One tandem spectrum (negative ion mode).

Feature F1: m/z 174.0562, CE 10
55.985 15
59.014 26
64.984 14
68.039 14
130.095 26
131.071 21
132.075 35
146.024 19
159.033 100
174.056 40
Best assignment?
C10H8NO2-; most likely C10H9NO2 as [M-H]-. No structure assigned.

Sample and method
Organism listed for the study: Nicotiana tabacum
Sample metadata: treatment: Dry, 3wk; dev stage: Dedifferentiated cell; genotype: wild-type; cultivar: SR1; organism: Nicotiana tabacum
Dataset: The hormonome datasets from callus cultures of tobacco (Nicotiana tabacum)
